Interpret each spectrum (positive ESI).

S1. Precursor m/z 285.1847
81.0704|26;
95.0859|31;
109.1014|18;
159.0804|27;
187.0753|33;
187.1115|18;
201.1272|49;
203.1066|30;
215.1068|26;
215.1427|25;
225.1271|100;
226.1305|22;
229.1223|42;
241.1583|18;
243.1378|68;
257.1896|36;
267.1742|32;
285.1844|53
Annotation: Ion formula C19H25O2+; adduct and structure open. Retention time: 4.6 min.
Annotated peaks: 285.1844 = precursor | 267.1742 = C19H23O+ | 257.1896 = C18H25O+ | 243.1378 = C16H19O2+ | 241.1583 = C17H21O+ | 229.1223 = C15H17O2+ | 225.1271 = C16H17O+ | 215.1427 = C15H19O+ | 215.1068 = C14H15O2+ | 203.1066 = C13H15O2+ | 201.1272 = C14H17O+ | 187.1115 = C13H15O+ | 187.0753 = C12H11O2+ | 159.0804 = C11H11O+ | 109.1014 = C8H13+ | 95.0859 = C7H11+ | 81.0704 = C6H9+

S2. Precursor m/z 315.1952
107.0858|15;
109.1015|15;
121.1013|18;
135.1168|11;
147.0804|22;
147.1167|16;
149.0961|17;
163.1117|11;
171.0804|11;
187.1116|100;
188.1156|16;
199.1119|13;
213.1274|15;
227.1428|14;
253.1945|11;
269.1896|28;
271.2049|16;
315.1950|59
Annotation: Ion formula C20H27O3+; adduct and structure open. Class: Prenol lipids. Retention time: 4.6 min.
Annotated peaks: 315.1950 = precursor | 269.1896 = C19H25O+ | 253.1945 = C19H25+ | 227.1428 = C16H19O+ | 213.1274 = C15H17O+ | 199.1119 = C14H15O+ | 187.1116 = C13H15O+ | 171.0804 = C12H11O+ | 163.1117 = C11H15O+ | 147.0804 = C10H11O+ | 109.1015 = C8H13+ | 107.0858 = C8H11+

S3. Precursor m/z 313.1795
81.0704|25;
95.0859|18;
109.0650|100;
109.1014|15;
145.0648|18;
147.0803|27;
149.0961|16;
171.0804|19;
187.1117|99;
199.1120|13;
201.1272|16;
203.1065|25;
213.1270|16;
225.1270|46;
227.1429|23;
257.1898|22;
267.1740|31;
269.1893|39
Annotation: Ion formula C20H25O3+; adduct and structure open. Retention time: 4.6 min.
Annotated peaks: 267.1740 = C19H23O+ | 257.1898 = C18H25O+ | 227.1429 = C16H19O+ | 225.1270 = C16H17O+ | 213.1270 = C15H17O+ | 203.1065 = C13H15O2+ | 201.1272 = C14H17O+ | 199.1120 = C14H15O+ | 187.1117 = C13H15O+ | 171.0804 = C12H11O+ | 147.0803 = C10H11O+ | 145.0648 = C10H9O+ | 109.1014 = C8H13+ | 109.0650 = C7H9O+ | 95.0859 = C7H11+ | 81.0704 = C6H9+

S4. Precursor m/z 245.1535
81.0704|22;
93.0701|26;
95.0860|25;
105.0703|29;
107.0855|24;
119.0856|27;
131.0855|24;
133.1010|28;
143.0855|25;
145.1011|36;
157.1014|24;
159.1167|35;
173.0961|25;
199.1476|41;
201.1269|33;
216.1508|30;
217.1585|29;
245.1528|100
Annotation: Ion formula C16H21O2+; adduct and structure open. Retention time: 4.7 min.
Annotated peaks: 245.1528 = precursor | 217.1585 = C15H21O+ | 216.1508 = C15H20O+• | 201.1269 = C14H17O+ | 199.1476 = C15H19+ | 173.0961 = C12H13O+ | 157.1014 = C12H13+ | 143.0855 = C11H11+ | 119.0856 = C9H11+ | 107.0855 = C8H11+ | 105.0703 = C8H9+ | 95.0860 = C7H11+ | 93.0701 = C7H9+ | 81.0704 = C6H9+

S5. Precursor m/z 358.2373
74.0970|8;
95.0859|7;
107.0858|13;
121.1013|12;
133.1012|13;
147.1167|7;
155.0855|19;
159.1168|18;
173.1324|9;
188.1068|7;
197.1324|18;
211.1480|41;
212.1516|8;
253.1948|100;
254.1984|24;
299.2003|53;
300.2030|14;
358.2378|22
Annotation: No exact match. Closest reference: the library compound, C=CC1(C)C=C2C(O)CC3C(C)(C(=O)O)CCCC3(C)C2CC1 ([M+CH3CN+H]+ 360.2533), shifted by -2.0157 (-H2). That gives C20H28O3 ([M+CH3CN+H]+). Treat the relationship as a lead only. Retention time: 4.7 min.
Annotated peaks: 358.2378 = precursor | 299.2003 = C20H27O2+ | 253.1948 = C19H25+ | 211.1480 = C16H19+ | 197.1324 = C15H17+ | 155.0855 = C12H11+ | 107.0858 = C8H11+ | 95.0859 = C7H11+

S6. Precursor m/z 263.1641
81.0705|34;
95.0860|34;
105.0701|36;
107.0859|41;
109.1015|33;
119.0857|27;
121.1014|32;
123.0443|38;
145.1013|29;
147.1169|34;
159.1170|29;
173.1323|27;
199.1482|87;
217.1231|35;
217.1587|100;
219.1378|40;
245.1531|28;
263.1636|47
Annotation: Likely formula C16H22O3 ([M+H]+, ion C16H23O3+). Retention time: 4.7 min.
Annotated peaks: 263.1636 = precursor | 245.1531 = C16H21O2+ | 219.1378 = C14H19O2+ | 217.1587 = C15H21O+ | 217.1231 = C14H17O2+ | 199.1482 = C15H19+ | 123.0443 = C7H7O2+ | 119.0857 = C9H11+ | 109.1015 = C8H13+ | 107.0859 = C8H11+ | 105.0701 = C8H9+ | 95.0860 = C7H11+ | 81.0705 = C6H9+

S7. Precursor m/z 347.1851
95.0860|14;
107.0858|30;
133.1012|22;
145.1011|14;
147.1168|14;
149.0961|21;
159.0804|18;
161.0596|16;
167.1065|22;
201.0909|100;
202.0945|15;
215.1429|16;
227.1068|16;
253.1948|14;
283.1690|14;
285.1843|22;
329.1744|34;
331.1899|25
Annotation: Ion formula C20H27O5+; adduct and structure open. Retention time: 4.8 min.
Annotated peaks: 329.1744 = C20H25O4+ | 283.1690 = C19H23O2+ | 227.1068 = C15H15O2+ | 215.1429 = C15H19O+ | 201.0909 = C13H13O2+ | 167.1065 = C10H15O2+ | 161.0596 = C10H9O2+ | 159.0804 = C11H11O+ | 107.0858 = C8H11+ | 95.0860 = C7H11+

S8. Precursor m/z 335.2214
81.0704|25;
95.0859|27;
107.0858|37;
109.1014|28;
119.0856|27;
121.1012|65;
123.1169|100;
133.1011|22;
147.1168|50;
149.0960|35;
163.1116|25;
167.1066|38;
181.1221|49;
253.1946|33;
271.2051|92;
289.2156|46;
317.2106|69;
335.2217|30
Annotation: Likely formula C20H30O4 ([M+H]+, ion C20H31O4+). Retention time: 4.8 min.
Annotated peaks: 335.2217 = precursor | 317.2106 = C20H29O3+ | 271.2051 = C19H27O+ | 253.1946 = C19H25+ | 181.1221 = C11H17O2+ | 167.1066 = C10H15O2+ | 163.1116 = C11H15O+ | 119.0856 = C9H11+ | 109.1014 = C8H13+ | 107.0858 = C8H11+ | 95.0859 = C7H11+ | 81.0704 = C6H9+
Ranked candidates for C20H30O4 [M+H]+: 0.12 C=CC1(C)CC(O)C2(CCC3C(C)(C(=O)O)CCCC3(C)C2=O)C1 | 0.10 CC1(C(=O)O)CCCC2(C)C3CCC4CC3(CCC12)CC4C(=O)O | 0.05 Agathic acid, C=C1CCC2C(C)(C(=O)O)CCCC2(C)C1CCC(C)=CC(=O)O | 0.04 CC12CCC3C4(C)CCCC(C)(C(=O)O)C4CCC3(C1)C(O)C2=O | 0.04 CC1C(=O)C23CCC4C(C)(C(=O)O)CCCC4(C)C2(O)CCC1C3 | 0.65 not listed

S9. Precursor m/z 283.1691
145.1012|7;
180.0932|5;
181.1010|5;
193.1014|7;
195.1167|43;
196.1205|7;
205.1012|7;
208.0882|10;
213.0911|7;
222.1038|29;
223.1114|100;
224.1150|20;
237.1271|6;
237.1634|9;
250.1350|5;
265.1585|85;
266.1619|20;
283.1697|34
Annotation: Ion formula C19H23O2+; adduct and structure open. Retention time: 4.8 min.
Annotated peaks: 283.1697 = precursor | 265.1585 = C19H21O+ | 237.1634 = C18H21+ | 237.1271 = C17H17O+ | 223.1114 = C16H15O+ | 222.1038 = C16H14O+• | 213.0911 = C14H13O2+ | 205.1012 = C16H13+ | 195.1167 = C15H15+ | 193.1014 = C15H13+ | 181.1010 = C14H13+

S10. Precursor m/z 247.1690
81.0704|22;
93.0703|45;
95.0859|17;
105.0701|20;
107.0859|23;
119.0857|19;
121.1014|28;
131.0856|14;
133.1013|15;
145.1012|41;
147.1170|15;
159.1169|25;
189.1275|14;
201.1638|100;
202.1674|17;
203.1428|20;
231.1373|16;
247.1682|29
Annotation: Ion formula C16H23O2+; adduct and structure open. Retention time: 4.8 min.
Annotated peaks: 247.1682 = precursor | 203.1428 = C14H19O+ | 201.1638 = C15H21+ | 189.1275 = C13H17O+ | 119.0857 = C9H11+ | 107.0859 = C8H11+ | 105.0701 = C8H9+ | 95.0859 = C7H11+ | 93.0703 = C7H9+ | 81.0704 = C6H9+

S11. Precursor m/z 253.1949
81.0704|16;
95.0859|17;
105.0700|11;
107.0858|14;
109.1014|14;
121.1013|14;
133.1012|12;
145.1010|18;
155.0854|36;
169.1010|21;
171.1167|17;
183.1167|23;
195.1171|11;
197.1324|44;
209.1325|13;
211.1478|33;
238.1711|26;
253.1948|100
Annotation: Ion formula C19H25+; adduct and structure open. Retention time: 4.9 min.
Annotated peaks: 253.1948 = precursor | 238.1711 = C18H22+• | 211.1478 = C16H19+ | 209.1325 = C16H17+ | 197.1324 = C15H17+ | 195.1171 = C15H15+ | 183.1167 = C14H15+ | 171.1167 = C13H15+ | 169.1010 = C13H13+ | 155.0854 = C12H11+ | 109.1014 = C8H13+ | 107.0858 = C8H11+ | 105.0700 = C8H9+ | 95.0859 = C7H11+ | 81.0704 = C6H9+

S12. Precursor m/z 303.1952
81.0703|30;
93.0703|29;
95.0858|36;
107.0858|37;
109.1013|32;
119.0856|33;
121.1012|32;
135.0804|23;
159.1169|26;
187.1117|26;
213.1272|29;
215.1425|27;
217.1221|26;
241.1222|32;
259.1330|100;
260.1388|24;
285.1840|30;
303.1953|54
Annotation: Ion formula C19H27O3+; adduct and structure open. Retention time: 4.9 min.
Annotated peaks: 303.1953 = precursor | 259.1330 = C16H19O3+ | 241.1222 = C16H17O2+ | 217.1221 = C14H17O2+ | 215.1425 = C15H19O+ | 213.1272 = C15H17O+ | 187.1117 = C13H15O+ | 135.0804 = C9H11O+ | 119.0856 = C9H11+ | 109.1013 = C8H13+ | 107.0858 = C8H11+ | 95.0858 = C7H11+ | 93.0703 = C7H9+ | 81.0703 = C6H9+

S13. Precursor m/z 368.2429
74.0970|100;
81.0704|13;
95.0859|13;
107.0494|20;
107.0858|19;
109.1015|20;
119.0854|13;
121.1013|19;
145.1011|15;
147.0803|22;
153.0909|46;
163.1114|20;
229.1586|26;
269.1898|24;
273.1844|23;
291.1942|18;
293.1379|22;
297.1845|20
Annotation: Ion formula C20H34NO5+; adduct and structure open. Retention time: 4.9 min.
Annotated peaks: 297.1845 = C20H25O2+ | 273.1844 = C18H25O2+ | 269.1898 = C19H25O+ | 163.1114 = C11H15O+ | 153.0909 = C9H13O2+ | 147.0803 = C10H11O+ | 119.0854 = C9H11+ | 109.1015 = C8H13+ | 107.0858 = C8H11+ | 107.0494 = C7H7O+ | 95.0859 = C7H11+ | 81.0704 = C6H9+

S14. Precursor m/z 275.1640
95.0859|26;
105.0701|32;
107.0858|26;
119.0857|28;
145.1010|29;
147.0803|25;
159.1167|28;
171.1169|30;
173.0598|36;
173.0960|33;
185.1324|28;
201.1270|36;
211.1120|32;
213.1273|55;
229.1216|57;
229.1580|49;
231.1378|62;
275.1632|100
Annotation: Ion formula C17H23O3+; adduct and structure open. Retention time: 4.9 min.
Annotated peaks: 275.1632 = precursor | 231.1378 = C15H19O2+ | 213.1273 = C15H17O+ | 211.1120 = C15H15O+ | 201.1270 = C14H17O+ | 185.1324 = C14H17+ | 173.0960 = C12H13O+ | 173.0598 = C11H9O2+ | 171.1169 = C13H15+ | 147.0803 = C10H11O+ | 119.0857 = C9H11+ | 107.0858 = C8H11+ | 105.0701 = C8H9+ | 95.0859 = C7H11+
Ranked candidates for C17H22O3 [M+H]+: 0.33 Podocarpic acid, CC1(C(=O)O)CCCC2(C)c3cc(O)ccc3CCC12 | 0.04 C=C1CCCC2(C)Cc3occ(C)c3C(OC(C)=O)C12 | 0.63 not listed

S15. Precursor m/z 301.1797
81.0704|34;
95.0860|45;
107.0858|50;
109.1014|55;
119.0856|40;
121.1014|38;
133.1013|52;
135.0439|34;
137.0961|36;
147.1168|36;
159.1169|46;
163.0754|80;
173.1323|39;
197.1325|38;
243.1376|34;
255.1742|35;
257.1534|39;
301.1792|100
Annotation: Ion formula C19H25O3+; adduct and structure open. Retention time: 5.0 min.
Annotated peaks: 301.1792 = precursor | 257.1534 = C17H21O2+ | 255.1742 = C18H23O+ | 243.1376 = C16H19O2+ | 197.1325 = C15H17+ | 163.0754 = C10H11O2+ | 137.0961 = C9H13O+ | 135.0439 = C8H7O2+ | 119.0856 = C9H11+ | 109.1014 = C8H13+ | 107.0858 = C8H11+ | 95.0860 = C7H11+ | 81.0704 = C6H9+

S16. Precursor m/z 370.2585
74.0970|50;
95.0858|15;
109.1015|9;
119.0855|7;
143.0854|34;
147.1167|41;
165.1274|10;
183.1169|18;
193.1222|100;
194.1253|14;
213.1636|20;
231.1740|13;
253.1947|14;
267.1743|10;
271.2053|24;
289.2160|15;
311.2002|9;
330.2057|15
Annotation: Ion formula C20H36NO5+; adduct and structure open. Retention time: 5.0 min.
Annotated peaks: 289.2160 = C19H29O2+ | 271.2053 = C19H27O+ | 267.1743 = C19H23O+ | 253.1947 = C19H25+ | 193.1222 = C12H17O2+ | 183.1169 = C14H15+ | 165.1274 = C11H17O+ | 143.0854 = C11H11+ | 119.0855 = C9H11+ | 109.1015 = C8H13+ | 95.0858 = C7H11+

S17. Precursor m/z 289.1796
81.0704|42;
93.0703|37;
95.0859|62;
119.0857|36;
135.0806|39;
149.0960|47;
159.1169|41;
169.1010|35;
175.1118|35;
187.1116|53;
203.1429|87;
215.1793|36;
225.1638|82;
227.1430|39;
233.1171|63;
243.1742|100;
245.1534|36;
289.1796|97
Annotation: Ion formula C18H25O3+; adduct and structure open. Retention time: 5.1 min.
Annotated peaks: 289.1796 = precursor | 245.1534 = C16H21O2+ | 243.1742 = C17H23O+ | 233.1171 = C14H17O3+ | 227.1430 = C16H19O+ | 225.1638 = C17H21+ | 215.1793 = C16H23+ | 203.1429 = C14H19O+ | 187.1116 = C13H15O+ | 175.1118 = C12H15O+ | 169.1010 = C13H13+ | 135.0806 = C9H11O+ | 119.0857 = C9H11+ | 95.0859 = C7H11+ | 93.0703 = C7H9+ | 81.0704 = C6H9+

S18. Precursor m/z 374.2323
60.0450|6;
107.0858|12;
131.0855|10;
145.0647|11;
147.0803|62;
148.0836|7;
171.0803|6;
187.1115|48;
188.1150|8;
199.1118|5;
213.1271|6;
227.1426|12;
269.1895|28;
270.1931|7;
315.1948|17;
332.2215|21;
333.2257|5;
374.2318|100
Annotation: Ion formula C22H32NO4+; adduct and structure open. Retention time: 5.1 min.
Annotated peaks: 374.2318 = precursor | 269.1895 = C19H25O+ | 227.1426 = C16H19O+ | 213.1271 = C15H17O+ | 199.1118 = C14H15O+ | 187.1115 = C13H15O+ | 171.0803 = C12H11O+ | 147.0803 = C10H11O+ | 145.0647 = C10H9O+ | 107.0858 = C8H11+ | 60.0450 = C2H6NO+

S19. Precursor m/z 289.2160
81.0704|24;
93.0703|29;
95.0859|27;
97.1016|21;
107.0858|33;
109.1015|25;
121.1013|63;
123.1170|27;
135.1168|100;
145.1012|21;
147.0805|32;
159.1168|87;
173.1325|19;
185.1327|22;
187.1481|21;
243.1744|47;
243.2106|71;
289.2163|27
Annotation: Ion formula C19H29O2+; adduct and structure open. Retention time: 5.3 min.
Annotated peaks: 289.2163 = precursor | 243.2106 = C18H27+ | 243.1744 = C17H23O+ | 187.1481 = C14H19+ | 185.1327 = C14H17+ | 147.0805 = C10H11O+ | 109.1015 = C8H13+ | 107.0858 = C8H11+ | 97.1016 = C7H13+ | 95.0859 = C7H11+ | 93.0703 = C7H9+ | 81.0704 = C6H9+

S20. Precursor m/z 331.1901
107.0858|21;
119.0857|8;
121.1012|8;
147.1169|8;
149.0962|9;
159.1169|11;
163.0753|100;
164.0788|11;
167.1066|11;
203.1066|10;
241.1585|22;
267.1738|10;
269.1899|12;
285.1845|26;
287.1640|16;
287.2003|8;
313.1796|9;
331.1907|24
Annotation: Ion formula C20H27O4+; adduct and structure open. Retention time: 5.3 min.
Annotated peaks: 331.1907 = precursor | 313.1796 = C20H25O3+ | 287.2003 = C19H27O2+ | 287.1640 = C18H23O3+ | 285.1845 = C19H25O2+ | 269.1899 = C19H25O+ | 267.1738 = C19H23O+ | 241.1585 = C17H21O+ | 203.1066 = C13H15O2+ | 167.1066 = C10H15O2+ | 163.0753 = C10H11O2+ | 119.0857 = C9H11+ | 107.0858 = C8H11+

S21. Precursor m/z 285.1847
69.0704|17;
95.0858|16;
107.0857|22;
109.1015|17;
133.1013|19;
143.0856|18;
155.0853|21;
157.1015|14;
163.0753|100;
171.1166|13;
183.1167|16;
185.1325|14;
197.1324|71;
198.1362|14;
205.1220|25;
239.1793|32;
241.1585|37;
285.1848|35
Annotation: Ion formula C19H25O2+; adduct and structure open. Retention time: 5.3 min.
Annotated peaks: 285.1848 = precursor | 241.1585 = C17H21O+ | 239.1793 = C18H23+ | 205.1220 = C13H17O2+ | 197.1324 = C15H17+ | 185.1325 = C14H17+ | 183.1167 = C14H15+ | 171.1166 = C13H15+ | 163.0753 = C10H11O2+ | 157.1015 = C12H13+ | 155.0853 = C12H11+ | 143.0856 = C11H11+ | 109.1015 = C8H13+ | 107.0857 = C8H11+ | 95.0858 = C7H11+ | 69.0704 = C5H9+

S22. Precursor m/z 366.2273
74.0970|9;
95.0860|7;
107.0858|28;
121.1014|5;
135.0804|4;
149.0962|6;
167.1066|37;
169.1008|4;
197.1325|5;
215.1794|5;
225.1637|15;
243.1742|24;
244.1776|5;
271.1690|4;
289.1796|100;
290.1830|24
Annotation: Likely formula C20H28O5 ([M+NH4]+, ion C20H32NO5+). Retention time: 5.3 min.
Annotated peaks: 289.1796 = C18H25O3+ | 271.1690 = C18H23O2+ | 243.1742 = C17H23O+ | 225.1637 = C17H21+ | 215.1794 = C16H23+ | 197.1325 = C15H17+ | 169.1008 = C13H13+ | 167.1066 = C10H15O2+ | 135.0804 = C9H11O+ | 107.0858 = C8H11+ | 95.0860 = C7H11+

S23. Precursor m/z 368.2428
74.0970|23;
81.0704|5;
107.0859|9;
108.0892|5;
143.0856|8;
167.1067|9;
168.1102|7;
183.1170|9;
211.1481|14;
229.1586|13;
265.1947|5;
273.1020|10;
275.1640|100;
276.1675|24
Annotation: Ion formula C20H34NO5+; adduct and structure open. Retention time: 5.3 min.
Annotated peaks: 275.1640 = C17H23O3+ | 183.1170 = C14H15+ | 167.1067 = C10H15O2+ | 143.0856 = C11H11+ | 107.0859 = C8H11+ | 81.0704 = C6H9+

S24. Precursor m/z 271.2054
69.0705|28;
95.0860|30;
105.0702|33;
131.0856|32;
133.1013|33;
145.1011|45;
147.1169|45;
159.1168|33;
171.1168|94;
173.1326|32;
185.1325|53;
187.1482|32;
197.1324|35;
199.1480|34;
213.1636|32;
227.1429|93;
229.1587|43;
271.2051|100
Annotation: Ion formula C19H27O+; adduct and structure open. Retention time: 5.4 min.
Annotated peaks: 271.2051 = precursor | 229.1587 = C16H21O+ | 227.1429 = C16H19O+ | 213.1636 = C16H21+ | 199.1480 = C15H19+ | 197.1324 = C15H17+ | 187.1482 = C14H19+ | 185.1325 = C14H17+ | 171.1168 = C13H15+ | 105.0702 = C8H9+ | 95.0860 = C7H11+ | 69.0705 = C5H9+

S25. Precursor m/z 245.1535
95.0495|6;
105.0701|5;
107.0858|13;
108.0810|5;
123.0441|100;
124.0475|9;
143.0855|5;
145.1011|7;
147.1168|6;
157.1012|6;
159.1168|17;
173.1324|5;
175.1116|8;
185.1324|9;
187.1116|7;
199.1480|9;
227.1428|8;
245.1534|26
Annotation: Ion formula C16H21O2+; adduct and structure open. Retention time: 5.4 min.
Annotated peaks: 245.1534 = precursor | 227.1428 = C16H19O+ | 199.1480 = C15H19+ | 187.1116 = C13H15O+ | 185.1324 = C14H17+ | 175.1116 = C12H15O+ | 157.1012 = C12H13+ | 143.0855 = C11H11+ | 123.0441 = C7H7O2+ | 107.0858 = C8H11+ | 105.0701 = C8H9+ | 95.0495 = C6H7O+

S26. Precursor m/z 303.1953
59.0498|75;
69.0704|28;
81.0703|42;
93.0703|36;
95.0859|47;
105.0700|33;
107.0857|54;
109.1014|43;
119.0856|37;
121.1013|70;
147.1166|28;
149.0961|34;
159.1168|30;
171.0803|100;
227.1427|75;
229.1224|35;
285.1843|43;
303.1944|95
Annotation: Ion formula C19H27O3+; adduct and structure open. Retention time: 5.4 min.
Annotated peaks: 303.1944 = precursor | 229.1224 = C15H17O2+ | 227.1427 = C16H19O+ | 171.0803 = C12H11O+ | 119.0856 = C9H11+ | 109.1014 = C8H13+ | 107.0857 = C8H11+ | 105.0700 = C8H9+ | 95.0859 = C7H11+ | 93.0703 = C7H9+ | 81.0703 = C6H9+ | 69.0704 = C5H9+ | 59.0498 = C3H7O+

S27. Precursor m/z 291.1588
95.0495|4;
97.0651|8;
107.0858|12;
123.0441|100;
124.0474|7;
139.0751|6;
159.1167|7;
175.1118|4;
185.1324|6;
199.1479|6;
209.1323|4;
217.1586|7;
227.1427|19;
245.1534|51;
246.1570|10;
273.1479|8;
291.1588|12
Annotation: Likely formula C17H22O4 ([M+H]+, ion C17H23O4+). Retention time: 5.5 min.
Annotated peaks: 291.1588 = precursor | 245.1534 = C16H21O2+ | 227.1427 = C16H19O+ | 217.1586 = C15H21O+ | 209.1323 = C16H17+ | 199.1479 = C15H19+ | 185.1324 = C14H17+ | 175.1118 = C12H15O+ | 139.0751 = C8H11O2+ | 123.0441 = C7H7O2+ | 107.0858 = C8H11+ | 97.0651 = C6H9O+ | 95.0495 = C6H7O+
Ranked candidates for C17H22O4 [M+H]+: 0.11 CC1(C(=O)O)CCCC2(C)C3CCC(=O)C=C3C(=O)CC12 | 0.89 not listed

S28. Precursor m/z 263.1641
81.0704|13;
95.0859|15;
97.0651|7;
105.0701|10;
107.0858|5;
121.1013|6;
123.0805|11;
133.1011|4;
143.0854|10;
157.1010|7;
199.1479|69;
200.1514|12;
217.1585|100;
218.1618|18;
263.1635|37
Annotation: Likely formula C16H22O3 ([M+H]+, ion C16H23O3+). Retention time: 5.5 min.
Annotated peaks: 263.1635 = precursor | 217.1585 = C15H21O+ | 199.1479 = C15H19+ | 157.1010 = C12H13+ | 143.0854 = C11H11+ | 123.0805 = C8H11O+ | 107.0858 = C8H11+ | 105.0701 = C8H9+ | 97.0651 = C6H9O+ | 95.0859 = C7H11+ | 81.0704 = C6H9+

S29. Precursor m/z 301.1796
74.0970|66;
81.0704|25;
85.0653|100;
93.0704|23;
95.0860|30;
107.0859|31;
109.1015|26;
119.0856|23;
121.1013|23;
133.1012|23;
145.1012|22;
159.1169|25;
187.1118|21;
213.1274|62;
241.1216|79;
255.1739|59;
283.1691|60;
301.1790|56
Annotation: Ion formula C19H25O3+; adduct and structure open. Retention time: 5.6 min.
Annotated peaks: 301.1790 = precursor | 283.1691 = C19H23O2+ | 255.1739 = C18H23O+ | 213.1274 = C15H17O+ | 187.1118 = C13H15O+ | 119.0856 = C9H11+ | 109.1015 = C8H13+ | 107.0859 = C8H11+ | 95.0860 = C7H11+ | 93.0704 = C7H9+ | 85.0653 = C5H9O+ | 81.0704 = C6H9+

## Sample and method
Source given for the study: environmental samples
Mass spectrometer: Q Exactive HF
Preparation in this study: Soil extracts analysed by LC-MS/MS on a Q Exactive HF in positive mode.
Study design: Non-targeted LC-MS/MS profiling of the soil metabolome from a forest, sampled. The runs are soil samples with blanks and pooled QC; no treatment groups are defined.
Material: forest soil
Setting: forest
Method: positive mode LC-MS/MS, Q Exactive HF
Title: Tuebingen Forest Soil Meta-Metabolome
Keywords: Soil, Meta-Metabolome
